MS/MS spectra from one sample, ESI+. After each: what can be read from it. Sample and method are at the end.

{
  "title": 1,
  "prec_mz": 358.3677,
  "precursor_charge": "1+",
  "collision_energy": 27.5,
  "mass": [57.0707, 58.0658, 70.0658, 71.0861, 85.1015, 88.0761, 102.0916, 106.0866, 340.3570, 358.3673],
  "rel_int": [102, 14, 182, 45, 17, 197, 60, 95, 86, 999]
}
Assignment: Composition C22H48NO2+; not identified further. (p = 1.00).
Fragment ions: 358.3673: C22H48NO2+ (precursor); 340.3570: C22H46NO+ (loss of H2O); 85.1015: C6H13+; 71.0861: C5H11+; 57.0707: C4H9+

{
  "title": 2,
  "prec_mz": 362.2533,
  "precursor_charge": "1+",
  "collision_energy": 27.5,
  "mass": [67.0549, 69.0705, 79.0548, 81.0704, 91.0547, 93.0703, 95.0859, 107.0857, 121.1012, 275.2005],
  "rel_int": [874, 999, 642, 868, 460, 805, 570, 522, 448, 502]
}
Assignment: Composition C18H36NO6+; not identified further. (p = 0.99).
Fragment ions: 121.1012: C9H13+; 107.0857: C8H11+; 95.0859: C7H11+; 93.0703: C7H9+; 91.0547: C7H7+; 81.0704: C6H9+; 79.0548: C6H7+; 69.0705: C5H9+; 67.0549: C5H7+

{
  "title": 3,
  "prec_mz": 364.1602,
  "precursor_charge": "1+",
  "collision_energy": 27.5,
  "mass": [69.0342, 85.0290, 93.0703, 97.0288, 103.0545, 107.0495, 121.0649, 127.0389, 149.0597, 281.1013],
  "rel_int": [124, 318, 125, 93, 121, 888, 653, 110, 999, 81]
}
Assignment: C15H26NO9+; most likely C15H22O9 as [M+NH4]+. No structure assigned. (p = 0.96).
Fragment ions: 281.1013: C14H17O6+ (loss of CH9NO3); 149.0597: C9H9O2+; 127.0389: C6H7O3+; 121.0649: C8H9O+; 107.0495: C7H7O+; 103.0545: C8H7+; 97.0288: C5H5O2+; 93.0703: C7H9+; 85.0290: C4H5O2+; 69.0342: C4H5O+

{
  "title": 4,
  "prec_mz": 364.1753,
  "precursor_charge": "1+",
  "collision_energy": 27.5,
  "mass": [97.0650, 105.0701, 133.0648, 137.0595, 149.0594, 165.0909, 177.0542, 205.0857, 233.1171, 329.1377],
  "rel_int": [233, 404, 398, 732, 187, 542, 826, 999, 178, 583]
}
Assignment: C19H26NO6+; most likely C19H22O6 as [M+NH4]+. No structure assigned. (p = 0.91).
Fragment ions: 329.1377: C19H21O5+ (loss of H2O + NH3); 233.1171: C14H17O3+; 205.0857: C12H13O3+; 177.0542: C10H9O3+; 165.0909: C10H13O2+; 149.0594: C9H9O2+; 137.0595: C8H9O2+; 133.0648: C9H9O+; 105.0701: C8H9+; 97.0650: C6H9O+

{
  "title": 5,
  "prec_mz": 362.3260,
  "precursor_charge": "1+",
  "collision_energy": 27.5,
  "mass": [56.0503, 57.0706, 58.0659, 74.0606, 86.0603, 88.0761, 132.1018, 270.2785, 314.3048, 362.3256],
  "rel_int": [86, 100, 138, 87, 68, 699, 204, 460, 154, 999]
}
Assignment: Composition C20H44NO4+; not identified further. (p = 0.97).
Fragment ions: 362.3256: C20H44NO4+ (precursor); 314.3048: C19H40NO2+ (loss of CH4O2); 270.2785: C17H36NO+ (loss of C3H8O3); 132.1018: C6H14NO2+; 88.0761: C4H10NO+; 86.0603: C4H8NO+; 74.0606: C3H8NO+; 58.0659: C3H8N+; 57.0706: C4H9+; 56.0503: C3H6N+

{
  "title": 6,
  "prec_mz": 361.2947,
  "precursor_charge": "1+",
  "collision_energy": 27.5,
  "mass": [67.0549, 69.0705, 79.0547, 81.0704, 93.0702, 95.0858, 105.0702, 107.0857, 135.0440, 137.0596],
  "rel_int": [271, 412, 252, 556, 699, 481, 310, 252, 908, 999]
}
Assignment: C20H41O5+; most likely C20H40O5 as [M+H]+. No structure assigned. Class: Prenol lipids. (p = 0.92).
Fragment ions: 137.0596: C8H9O2+; 107.0857: C8H11+; 105.0702: C8H9+; 95.0858: C7H11+; 93.0702: C7H9+; 81.0704: C6H9+; 79.0547: C6H7+; 69.0705: C5H9+; 67.0549: C5H7+

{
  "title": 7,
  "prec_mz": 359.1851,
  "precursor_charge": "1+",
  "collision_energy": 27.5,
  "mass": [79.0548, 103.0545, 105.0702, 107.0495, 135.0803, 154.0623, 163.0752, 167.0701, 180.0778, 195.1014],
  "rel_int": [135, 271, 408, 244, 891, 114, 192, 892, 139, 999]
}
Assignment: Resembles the [M+H]+ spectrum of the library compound (C=CCc1ccc(OC(C)Cc2cc(OC)c(OC)c(OC)c2)c(OC)c1, m/z 373.2010); the precursor differs by -CH2. Formula C21H26O5, [M+H]+. Treat the relationship as a lead only.
Fragment ions: 195.1014: C11H15O3+; 180.0778: C10H12O3+•; 167.0701: C9H11O3+; 163.0752: C10H11O2+; 154.0623: C8H10O3+•; 135.0803: C9H11O+; 107.0495: C7H7O+; 105.0702: C8H9+; 103.0545: C8H7+; 79.0548: C6H7+

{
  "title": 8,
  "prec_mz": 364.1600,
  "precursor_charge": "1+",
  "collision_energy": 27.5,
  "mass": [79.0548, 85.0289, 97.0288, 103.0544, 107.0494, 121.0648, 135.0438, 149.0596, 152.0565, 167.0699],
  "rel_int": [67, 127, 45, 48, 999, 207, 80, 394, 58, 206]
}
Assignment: C15H26NO9+; most likely C15H22O9 as [M+NH4]+. No structure assigned. (p = 0.98).
Fragment ions: 167.0699: C9H11O3+; 149.0596: C9H9O2+; 135.0438: C8H7O2+; 121.0648: C8H9O+; 107.0494: C7H7O+; 103.0544: C8H7+; 97.0288: C5H5O2+; 85.0289: C4H5O2+; 79.0548: C6H7+

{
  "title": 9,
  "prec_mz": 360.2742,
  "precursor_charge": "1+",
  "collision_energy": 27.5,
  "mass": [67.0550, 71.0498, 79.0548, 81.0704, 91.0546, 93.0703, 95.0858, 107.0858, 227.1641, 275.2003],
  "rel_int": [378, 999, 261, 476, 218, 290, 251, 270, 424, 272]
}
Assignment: C19H38NO5+; most likely C19H34O5 as [M+NH4]+. No structure assigned. (p = 0.96).
Fragment ions: 275.2003: C18H27O2+ (loss of CH11NO3); 227.1641: C13H23O3+; 107.0858: C8H11+; 95.0858: C7H11+; 93.0703: C7H9+; 91.0546: C7H7+; 81.0704: C6H9+; 79.0548: C6H7+; 71.0498: C4H7O+; 67.0550: C5H7+

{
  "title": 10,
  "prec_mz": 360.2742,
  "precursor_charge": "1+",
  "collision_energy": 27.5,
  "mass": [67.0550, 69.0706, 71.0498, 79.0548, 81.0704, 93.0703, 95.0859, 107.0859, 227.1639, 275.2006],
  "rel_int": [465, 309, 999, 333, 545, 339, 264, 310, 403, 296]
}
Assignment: C19H38NO5+; most likely C19H34O5 as [M+NH4]+. No structure assigned. (p = 0.96).
Fragment ions: 275.2006: C18H27O2+ (loss of CH11NO3); 227.1639: C13H23O3+; 107.0859: C8H11+; 95.0859: C7H11+; 93.0703: C7H9+; 81.0704: C6H9+; 79.0548: C6H7+; 71.0498: C4H7O+; 69.0706: C5H9+; 67.0550: C5H7+

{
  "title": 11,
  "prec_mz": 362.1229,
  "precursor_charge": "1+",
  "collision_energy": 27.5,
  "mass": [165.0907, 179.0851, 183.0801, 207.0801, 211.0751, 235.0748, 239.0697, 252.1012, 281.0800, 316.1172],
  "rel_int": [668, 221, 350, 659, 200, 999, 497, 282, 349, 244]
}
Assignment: C18H20NO7+; most likely C18H19NO7 as [M+H]+. No structure assigned. (p = 0.84).
Fragment ions: 316.1172: C17H18NO5+ (loss of CH2O2); 281.0800: C17H13O4+ (loss of CH7NO3); 252.1012: C16H14NO2+; 239.0697: C15H11O3+; 235.0748: C16H11O2+; 211.0751: C14H11O2+; 207.0801: C15H11O+; 183.0801: C13H11O+; 179.0851: C14H11+; 165.0907: C10H13O2+
Structure candidates for C18H19NO7 [M+H]+, most likely first: 19% NC(Cc1ccc(O)c(-c2cc(CC(O)C(=O)O)ccc2O)c1)C(=O)O (in silico); 81% other

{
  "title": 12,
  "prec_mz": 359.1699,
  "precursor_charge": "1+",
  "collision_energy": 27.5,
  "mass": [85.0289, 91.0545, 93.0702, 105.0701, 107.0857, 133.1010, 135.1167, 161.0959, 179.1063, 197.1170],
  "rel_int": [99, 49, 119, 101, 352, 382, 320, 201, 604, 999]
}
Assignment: C17H27O8+; most likely C17H26O8 as [M+H]+. No structure assigned. (p = 0.99).
Fragment ions: 197.1170: C11H17O3+; 179.1063: C11H15O2+; 161.0959: C11H13O+; 135.1167: C10H15+; 133.1010: C10H13+; 107.0857: C8H11+; 105.0701: C8H9+; 93.0702: C7H9+; 91.0545: C7H7+; 85.0289: C4H5O2+
Structure candidates for C17H26O8 [M+H]+, most likely first: 38% CC1(C)CC(OC2OC(CO)C(O)C(O)C2O)CC2(C)OC(=O)C=C12; 62% other

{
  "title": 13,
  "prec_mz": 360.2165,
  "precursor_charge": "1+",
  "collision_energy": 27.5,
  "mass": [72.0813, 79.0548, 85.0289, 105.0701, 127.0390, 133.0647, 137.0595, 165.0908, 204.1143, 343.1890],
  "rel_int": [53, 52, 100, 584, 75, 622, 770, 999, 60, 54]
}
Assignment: Composition C21H30NO4+; not identified further. (p = 1.00).
Fragment ions: 165.0908: C10H13O2+; 137.0595: C8H9O2+; 133.0647: C9H9O+; 127.0390: C6H7O3+; 105.0701: C8H9+; 85.0289: C4H5O2+; 79.0548: C6H7+

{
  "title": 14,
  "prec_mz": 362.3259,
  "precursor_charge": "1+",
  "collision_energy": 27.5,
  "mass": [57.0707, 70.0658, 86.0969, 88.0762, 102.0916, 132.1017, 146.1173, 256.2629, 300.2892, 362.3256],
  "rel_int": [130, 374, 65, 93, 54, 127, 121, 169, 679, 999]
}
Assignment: Composition C20H44NO4+; not identified further. (p = 0.93).
Fragment ions: 362.3256: C20H44NO4+ (precursor); 300.2892: C18H38NO2+ (loss of C2H6O2); 256.2629: C16H34NO+; 146.1173: C7H16NO2+; 132.1017: C6H14NO2+; 102.0916: C5H12NO+; 88.0762: C4H10NO+; 86.0969: C5H12N+; 70.0658: C4H8N+; 57.0707: C4H9+

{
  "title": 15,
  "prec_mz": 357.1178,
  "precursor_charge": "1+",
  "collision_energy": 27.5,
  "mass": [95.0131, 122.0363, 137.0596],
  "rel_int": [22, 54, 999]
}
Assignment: Composition C16H21O9+; not identified further. (p = 0.98).
Fragment ions: 137.0596: C8H9O2+

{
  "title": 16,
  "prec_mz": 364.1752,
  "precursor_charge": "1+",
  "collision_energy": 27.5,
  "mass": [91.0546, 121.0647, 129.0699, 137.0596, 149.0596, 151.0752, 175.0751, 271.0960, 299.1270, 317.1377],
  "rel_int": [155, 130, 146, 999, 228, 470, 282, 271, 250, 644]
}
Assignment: C19H26NO6+; most likely C19H22O6 as [M+NH4]+. No structure assigned. (p = 0.93).
Fragment ions: 317.1377: C18H21O5+ (loss of CH5NO); 299.1270: C18H19O4+ (loss of CH7NO2); 271.0960: C16H15O4+ (loss of C3H11NO2); 175.0751: C11H11O2+; 151.0752: C9H11O2+; 149.0596: C9H9O2+; 137.0596: C8H9O2+; 129.0699: C10H9+; 121.0647: C8H9O+; 91.0546: C7H7+
Structure candidates for C19H22O6 [M+NH4]+, most likely first: 9% Cedrusin, COc1cc(C2Oc3c(O)cc(CCCO)cc3C2CO)ccc1O; 5% COc1cc(C2Oc3cc(CCCO)ccc3OC2CO)ccc1O; 86% other

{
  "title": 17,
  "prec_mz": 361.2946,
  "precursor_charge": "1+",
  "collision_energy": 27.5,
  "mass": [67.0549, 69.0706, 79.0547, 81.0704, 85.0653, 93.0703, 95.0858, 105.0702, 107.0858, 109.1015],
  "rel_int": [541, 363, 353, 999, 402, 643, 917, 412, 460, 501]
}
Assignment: C20H41O5+; most likely C20H40O5 as [M+H]+. No structure assigned. Class: Prenol lipids. (p = 0.96).
Fragment ions: 109.1015: C8H13+; 107.0858: C8H11+; 105.0702: C8H9+; 95.0858: C7H11+; 93.0703: C7H9+; 85.0653: C5H9O+; 81.0704: C6H9+; 79.0547: C6H7+; 69.0706: C5H9+; 67.0549: C5H7+

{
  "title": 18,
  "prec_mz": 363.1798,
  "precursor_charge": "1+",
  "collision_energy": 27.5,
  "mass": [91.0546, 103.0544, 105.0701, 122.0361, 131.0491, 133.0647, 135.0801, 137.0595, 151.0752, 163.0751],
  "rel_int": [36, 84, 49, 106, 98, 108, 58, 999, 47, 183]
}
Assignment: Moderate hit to Secoisolariciresinol, c1cc(O)c(OC)cc1CC(CO)C(CO)Cc1ccc(O)c(OC)c1; C20H26O6 as [M+H]+. The formula is firmer than the structure.
Fragment ions: 163.0751: C10H11O2+; 151.0752: C9H11O2+; 137.0595: C8H9O2+; 135.0801: C9H11O+; 133.0647: C9H9O+; 131.0491: C9H7O+; 122.0361: C7H6O2+•; 105.0701: C8H9+; 103.0544: C8H7+; 91.0546: C7H7+

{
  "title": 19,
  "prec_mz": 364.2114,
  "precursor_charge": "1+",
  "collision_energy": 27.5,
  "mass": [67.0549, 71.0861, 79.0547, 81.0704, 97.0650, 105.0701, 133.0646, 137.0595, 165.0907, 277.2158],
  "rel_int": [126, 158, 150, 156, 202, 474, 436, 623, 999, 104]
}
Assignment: Composition C20H30NO5+; not identified further. (p = 1.00).
Fragment ions: 277.2158: C18H29O2+ (loss of C2HNO3); 165.0907: C10H13O2+; 137.0595: C8H9O2+; 133.0646: C9H9O+; 105.0701: C8H9+; 97.0650: C6H9O+; 81.0704: C6H9+; 79.0547: C6H7+; 71.0861: C5H11+; 67.0549: C5H7+

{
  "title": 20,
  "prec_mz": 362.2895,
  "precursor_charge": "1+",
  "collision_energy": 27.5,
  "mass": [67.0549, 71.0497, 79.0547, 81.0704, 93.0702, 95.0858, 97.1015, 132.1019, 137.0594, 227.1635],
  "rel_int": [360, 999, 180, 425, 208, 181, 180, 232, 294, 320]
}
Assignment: Composition C19H40NO5+; not identified further. (p = 0.99).
Fragment ions: 137.0594: C8H9O2+; 97.1015: C7H13+; 95.0858: C7H11+; 93.0702: C7H9+; 81.0704: C6H9+; 79.0547: C6H7+; 71.0497: C4H7O+; 67.0549: C5H7+

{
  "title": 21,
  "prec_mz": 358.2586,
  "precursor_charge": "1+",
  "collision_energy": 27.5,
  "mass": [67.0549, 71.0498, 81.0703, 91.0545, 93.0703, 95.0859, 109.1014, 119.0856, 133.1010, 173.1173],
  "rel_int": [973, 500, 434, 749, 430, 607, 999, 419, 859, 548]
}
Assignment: Composition C19H36NO5+; not identified further. (p = 1.00).
Fragment ions: 173.1173: C9H17O3+; 133.1010: C10H13+; 119.0856: C9H11+; 109.1014: C8H13+; 95.0859: C7H11+; 93.0703: C7H9+; 91.0545: C7H7+; 81.0703: C6H9+; 71.0498: C4H7O+; 67.0549: C5H7+

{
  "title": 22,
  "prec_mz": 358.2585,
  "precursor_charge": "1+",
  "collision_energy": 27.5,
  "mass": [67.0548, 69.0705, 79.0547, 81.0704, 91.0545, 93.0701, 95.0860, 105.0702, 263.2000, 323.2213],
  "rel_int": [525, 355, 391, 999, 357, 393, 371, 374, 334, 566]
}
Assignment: Composition C19H36NO5+; not identified further. (p = 1.00).
Fragment ions: 323.2213: C19H31O4+ (loss of H2O + NH3); 263.2000: C17H27O2+ (loss of C2H9NO3); 105.0702: C8H9+; 95.0860: C7H11+; 93.0701: C7H9+; 91.0545: C7H7+; 81.0704: C6H9+; 79.0547: C6H7+; 69.0705: C5H9+; 67.0548: C5H7+

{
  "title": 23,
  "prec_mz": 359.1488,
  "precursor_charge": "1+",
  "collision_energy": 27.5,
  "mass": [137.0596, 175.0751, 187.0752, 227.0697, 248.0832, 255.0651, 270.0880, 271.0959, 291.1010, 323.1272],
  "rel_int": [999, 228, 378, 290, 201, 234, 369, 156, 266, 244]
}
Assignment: Level 2: pinoresinol | C20H22O6 | [M+H]+ | COc1cc(C2OCC3C(c4ccc(O)c(OC)c4)OCC23)ccc1O.
Fragment ions: 323.1272: C20H19O4+ (loss of 2 H2O); 291.1010: C19H15O3+ (loss of CH8O3); 271.0959: C16H15O4+ (loss of C4H8O2); 270.0880: C16H14O4+•; 255.0651: C15H11O4+; 248.0832: C17H12O2+•; 227.0697: C14H11O3+; 187.0752: C12H11O2+; 175.0751: C11H11O2+; 137.0596: C8H9O2+

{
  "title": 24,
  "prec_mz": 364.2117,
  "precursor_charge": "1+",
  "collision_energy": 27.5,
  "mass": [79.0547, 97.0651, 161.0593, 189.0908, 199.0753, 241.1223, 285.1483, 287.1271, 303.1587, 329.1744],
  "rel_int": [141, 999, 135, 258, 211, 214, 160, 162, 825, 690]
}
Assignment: C20H30NO5+; most likely C20H26O5 as [M+NH4]+. No structure assigned. (p = 0.98).
Fragment ions: 329.1744: C20H25O4+ (loss of H2O + NH3); 303.1587: C18H23O4+ (loss of C2H7NO); 287.1271: C17H19O4+ (loss of C3H11NO); 285.1483: C18H21O3+ (loss of C2H9NO2); 199.0753: C13H11O2+; 189.0908: C12H13O2+; 161.0593: C10H9O2+; 97.0651: C6H9O+; 79.0547: C6H7+

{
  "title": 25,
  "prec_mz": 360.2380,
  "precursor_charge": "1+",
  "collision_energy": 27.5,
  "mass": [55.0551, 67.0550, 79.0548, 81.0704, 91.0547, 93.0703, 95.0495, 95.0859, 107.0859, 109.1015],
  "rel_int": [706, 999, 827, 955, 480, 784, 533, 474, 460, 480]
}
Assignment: C18H34NO6+; most likely C18H30O6 as [M+NH4]+. No structure assigned. (p = 0.95).
Fragment ions: 109.1015: C8H13+; 107.0859: C8H11+; 95.0859: C7H11+; 95.0495: C6H7O+; 93.0703: C7H9+; 91.0547: C7H7+; 81.0704: C6H9+; 79.0548: C6H7+; 67.0550: C5H7+; 55.0551: C4H7+

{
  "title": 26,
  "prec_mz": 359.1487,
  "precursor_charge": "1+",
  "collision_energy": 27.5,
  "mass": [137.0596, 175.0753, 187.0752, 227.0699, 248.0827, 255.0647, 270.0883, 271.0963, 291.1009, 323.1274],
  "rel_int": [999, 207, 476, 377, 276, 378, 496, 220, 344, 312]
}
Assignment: pinoresinol, C20H22O6, [M+H]+, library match (level 2). SMILES COc1cc(C2OCC3C(c4ccc(O)c(OC)c4)OCC23)ccc1O.
Fragment ions: 323.1274: C20H19O4+ (loss of 2 H2O); 291.1009: C19H15O3+ (loss of CH8O3); 271.0963: C16H15O4+ (loss of C4H8O2); 270.0883: C16H14O4+•; 255.0647: C15H11O4+; 248.0827: C17H12O2+•; 227.0699: C14H11O3+; 187.0752: C12H11O2+; 175.0753: C11H11O2+; 137.0596: C8H9O2+

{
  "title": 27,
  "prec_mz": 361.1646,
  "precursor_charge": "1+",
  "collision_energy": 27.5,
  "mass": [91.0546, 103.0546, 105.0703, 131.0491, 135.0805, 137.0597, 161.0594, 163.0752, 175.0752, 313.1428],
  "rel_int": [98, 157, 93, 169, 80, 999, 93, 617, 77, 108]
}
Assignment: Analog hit: Secoisolariciresinol | COc1cc(CC(CO)C(CO)Cc2ccc(O)c(OC)c2)ccc1O | [M+H-H2O]+ | delta +15.9949 | +O. Ion formula C20H25O6+. The scaffold is a hypothesis.
Fragment ions: 175.0752: C11H11O2+; 163.0752: C10H11O2+; 161.0594: C10H9O2+; 137.0597: C8H9O2+; 135.0805: C9H11O+; 131.0491: C9H7O+; 105.0703: C8H9+; 103.0546: C8H7+; 91.0546: C7H7+

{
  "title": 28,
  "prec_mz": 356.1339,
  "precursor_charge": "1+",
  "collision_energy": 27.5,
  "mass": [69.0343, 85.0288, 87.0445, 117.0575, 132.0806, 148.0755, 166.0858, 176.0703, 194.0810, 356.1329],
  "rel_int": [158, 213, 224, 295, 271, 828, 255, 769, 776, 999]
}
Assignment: Composition C16H22NO8+; not identified further. (p = 0.99).
Fragment ions: 356.1329: C16H22NO8+ (precursor); 194.0810: C10H12NO3+; 176.0703: C10H10NO2+; 166.0858: C9H12NO2+; 148.0755: C9H10NO+; 132.0806: C9H10N+; 117.0575: C8H7N+•; 87.0445: C4H7O2+; 85.0288: C4H5O2+; 69.0343: C4H5O+

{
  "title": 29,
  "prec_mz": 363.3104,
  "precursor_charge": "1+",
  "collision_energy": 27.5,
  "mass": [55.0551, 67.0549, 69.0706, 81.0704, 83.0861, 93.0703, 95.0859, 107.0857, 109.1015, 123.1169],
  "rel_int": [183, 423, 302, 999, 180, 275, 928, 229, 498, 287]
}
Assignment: C20H43O5+; most likely C20H42O5 as [M+H]+. No structure assigned. (p = 0.93).
Fragment ions: 123.1169: C9H15+; 109.1015: C8H13+; 107.0857: C8H11+; 95.0859: C7H11+; 93.0703: C7H9+; 83.0861: C6H11+; 81.0704: C6H9+; 69.0706: C5H9+; 67.0549: C5H7+; 55.0551: C4H7+

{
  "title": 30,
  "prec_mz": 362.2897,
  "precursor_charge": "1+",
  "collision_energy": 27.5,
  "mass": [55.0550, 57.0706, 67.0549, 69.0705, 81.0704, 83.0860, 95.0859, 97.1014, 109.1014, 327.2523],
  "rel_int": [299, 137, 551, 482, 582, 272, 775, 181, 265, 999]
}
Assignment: Composition C19H40NO5+; not identified further. (p = 0.99).
Fragment ions: 327.2523: C19H35O4+ (loss of H2O + NH3); 109.1014: C8H13+; 97.1014: C7H13+; 95.0859: C7H11+; 83.0860: C6H11+; 81.0704: C6H9+; 69.0705: C5H9+; 67.0549: C5H7+; 57.0706: C4H9+; 55.0550: C4H7+

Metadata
Species named by the depositors: Cycas revoluta
Acquired on: Q Exactive
Study: Reference metabolome of Cycas revoluta, several tissues, redundant spectra removed
